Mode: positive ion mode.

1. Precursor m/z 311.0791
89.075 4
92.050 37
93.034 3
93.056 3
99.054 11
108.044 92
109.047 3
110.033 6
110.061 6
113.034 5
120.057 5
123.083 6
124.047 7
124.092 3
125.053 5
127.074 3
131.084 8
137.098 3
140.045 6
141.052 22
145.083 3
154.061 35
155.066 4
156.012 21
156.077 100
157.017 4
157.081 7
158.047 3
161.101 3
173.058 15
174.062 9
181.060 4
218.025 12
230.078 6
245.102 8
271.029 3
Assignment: Formula C12H14N4O4S, ion [M+H]+. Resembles Sulfadimethoxine (S(=O)(=O)(Nc1cc(OC)nc(OC)n1)c1ccc(N)cc1) but not peak for peak; possibly an isomer. Could also be Sulfadoxine (COc1ncnc(NS(=O)(=O)c2ccc(N)cc2)c1OC). (Benzenoids / Benzene and substituted derivatives). RT = 4.3 min.
Fragment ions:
92.050 = C6H6N+
99.054 = C4H7N2O+
108.044 = C6H6NO+
110.061 = C6H8NO+
125.053 = C2H9N2O4+
140.045 = C5H6N3O2+
154.061 = C6H8N3O2+
156.012 = C6H6NO2S+
156.077 = C6H10N3O2+
218.025 = C11H8NO2S+ (CH7N3O2 lost)
245.102 = C12H13N4O2+ (H2O2S lost)

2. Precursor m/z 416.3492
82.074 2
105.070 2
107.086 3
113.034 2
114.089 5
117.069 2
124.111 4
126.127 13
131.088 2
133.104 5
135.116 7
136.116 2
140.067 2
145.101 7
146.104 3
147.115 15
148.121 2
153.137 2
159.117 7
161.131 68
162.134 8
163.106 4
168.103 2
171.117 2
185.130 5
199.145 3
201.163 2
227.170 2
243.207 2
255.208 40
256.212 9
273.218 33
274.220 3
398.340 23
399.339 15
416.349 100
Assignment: Tentative: Tomatidine (C27H45NO2, [M+H]+), CC1CCC2(NC1)OC1CC3C4CCC5CC(O)CCC5(C)C4CCC3(C)C1C2C, or a close isomer. Belongs to Steroids and steroid derivatives. RT = 5.4 min.
Fragment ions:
107.086 = C8H11+
114.089 = C6H12NO+
124.111 = C8H14N+
126.127 = C8H16N+
135.116 = C10H15+
145.101 = C11H13+
159.117 = C12H15+
161.131 = C12H17+
255.208 = C19H27+
273.218 = C19H29O+
398.340 = C27H44NO+ (H2O lost)
416.349 = C27H46NO2+ precursor

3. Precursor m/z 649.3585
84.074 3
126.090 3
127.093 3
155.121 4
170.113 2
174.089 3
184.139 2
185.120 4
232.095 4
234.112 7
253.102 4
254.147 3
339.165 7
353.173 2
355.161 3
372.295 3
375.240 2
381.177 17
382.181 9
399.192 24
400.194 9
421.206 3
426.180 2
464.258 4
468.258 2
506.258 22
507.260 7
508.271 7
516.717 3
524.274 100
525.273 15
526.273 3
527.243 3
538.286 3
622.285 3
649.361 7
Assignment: No annotation. RT = 5.4 min

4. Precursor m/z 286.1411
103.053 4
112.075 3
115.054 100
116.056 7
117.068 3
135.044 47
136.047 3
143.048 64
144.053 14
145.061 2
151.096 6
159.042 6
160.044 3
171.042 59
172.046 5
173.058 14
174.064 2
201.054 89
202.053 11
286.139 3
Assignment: [M+H]+, C17H19NO3, O=C(C=CC=Cc1ccc2c(c1)OCO2)N1CCCCC1, Piperine [level 2]. Belongs to Alkaloids and derivatives. RT = 5.9 min.
Fragment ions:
103.053 = C8H7+
112.075 = C6H10NO+ from *C(=O)N1CCCCC1
115.054 = C9H7+
117.068 = C9H9+
135.044 = C8H7O2+
143.048 = C10H7O+
159.042 = C10H7O2+
171.042 = C11H7O2+
173.058 = C11H9O2+ from *C=CC=Cc1ccc2c(c1)OCO2
201.054 = C12H9O3+ from *C(=O)C=CC=Cc1ccc2c(c1)OCO2

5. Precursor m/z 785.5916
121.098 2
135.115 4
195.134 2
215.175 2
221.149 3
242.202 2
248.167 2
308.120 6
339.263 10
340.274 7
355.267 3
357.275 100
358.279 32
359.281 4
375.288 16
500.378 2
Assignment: Composition C48H81O8+; not identified further. Class: Steroids and steroid derivatives. RT = 5.9 min.
Fragment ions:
135.115 = C10H15+
357.275 = C24H37O2+
375.288 = C24H39O3+
Possible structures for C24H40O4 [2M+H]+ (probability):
Deoxycholic acid, CC(CCC(=O)O)C1CCC2C3CCC4CC(O)CCC4(C)C3CC(O)C12C (30%)
none of these (70%)

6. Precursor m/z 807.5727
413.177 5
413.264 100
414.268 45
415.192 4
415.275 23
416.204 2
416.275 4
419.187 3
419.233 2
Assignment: Composition C48H80NaO8+; not identified further. Class: Steroids and steroid derivatives. RT = 5.9 min.
Possible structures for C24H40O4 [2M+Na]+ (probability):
ChenoDeoxyCholic acid, CC(CCC(=O)O)C1CCC2C3C(O)CC4CC(O)CCC4(C)C3CCC12C (12%)
Hyodeoxycholic acid, CC(CCC(=O)O)C1CCC2C3CC(O)C4CC(O)CCC4(C)C3CCC12C (9%)
CC(CCC(=O)O)C1CCC2C3CCC4CC(O)CCC4(C)C3C(O)CC12C (7%)
Isodeoxycholic acid, CC(CCC(=O)O)C1CCC2C3C(O)CC4CCCCC4(C)C3CC(O)C12C (3%)
none of these (69%)

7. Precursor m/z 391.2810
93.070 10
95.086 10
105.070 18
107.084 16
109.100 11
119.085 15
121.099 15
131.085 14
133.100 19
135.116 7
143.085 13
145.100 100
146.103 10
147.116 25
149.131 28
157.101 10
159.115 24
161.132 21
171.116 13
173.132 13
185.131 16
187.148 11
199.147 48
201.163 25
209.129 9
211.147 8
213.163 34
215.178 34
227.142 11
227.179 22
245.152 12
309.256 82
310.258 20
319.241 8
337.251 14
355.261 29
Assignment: 12-Ketolithocholic acid, C24H38O4, [M+H]+, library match (level 2). SMILES CC(CCC(=O)O)C1CCC2C3CCC4CC(O)CCC4(C)C3CC(=O)C12C. (Lipids and lipid-like molecules > Steroids and steroid derivatives). RT = 5.9 min.
Fragment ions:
93.070 = C7H9+
95.086 = C7H11+
105.070 = C8H9+
107.084 = C8H11+
109.100 = C8H13+
119.085 = C9H11+
131.085 = C10H11+
133.100 = C10H13+
135.116 = C10H15+
145.100 = C11H13+
147.116 = C11H15+
149.131 = C11H17+
157.101 = C12H13+
159.115 = C12H15+
161.132 = C12H17+
171.116 = C13H15+
173.132 = C13H17+
185.131 = C14H17+
187.148 = C14H19+
199.147 = C15H19+
201.163 = C15H21+
209.129 = C16H17+
213.163 = C16H21+
215.178 = C16H23+
227.179 = C17H23+
245.152 = C16H21O2+
309.256 = C23H33+ (CH6O4 lost)
319.241 = C24H31+ (H8O4 lost)
337.251 = C24H33O+ (3 H2O lost)
355.261 = C24H35O2+ (2 H2O lost)

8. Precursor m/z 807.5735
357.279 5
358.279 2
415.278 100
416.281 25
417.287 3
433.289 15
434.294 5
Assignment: Composition C48H80NaO8+; not identified further. Class: Steroids and steroid derivatives. RT = 6.3 min.
Fragment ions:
357.279 = C24H37O2+
415.278 = C24H40NaO4+

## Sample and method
The study covers: Homo sapiens, Bacteria
Mass spectrometer: Orbitrap Fusion
Preparation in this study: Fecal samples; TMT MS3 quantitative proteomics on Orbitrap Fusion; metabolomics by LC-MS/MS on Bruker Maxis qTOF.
Study design: Fecal samples from patients with ulcerative colitis of varying endoscopic severity were profiled by metabolomics and TMT metaproteomics. The design compares severity groups (UC 1 to 5) based on clinical endoscopic scores.
Study: UC Severity Multiomics MSV000082094
Repository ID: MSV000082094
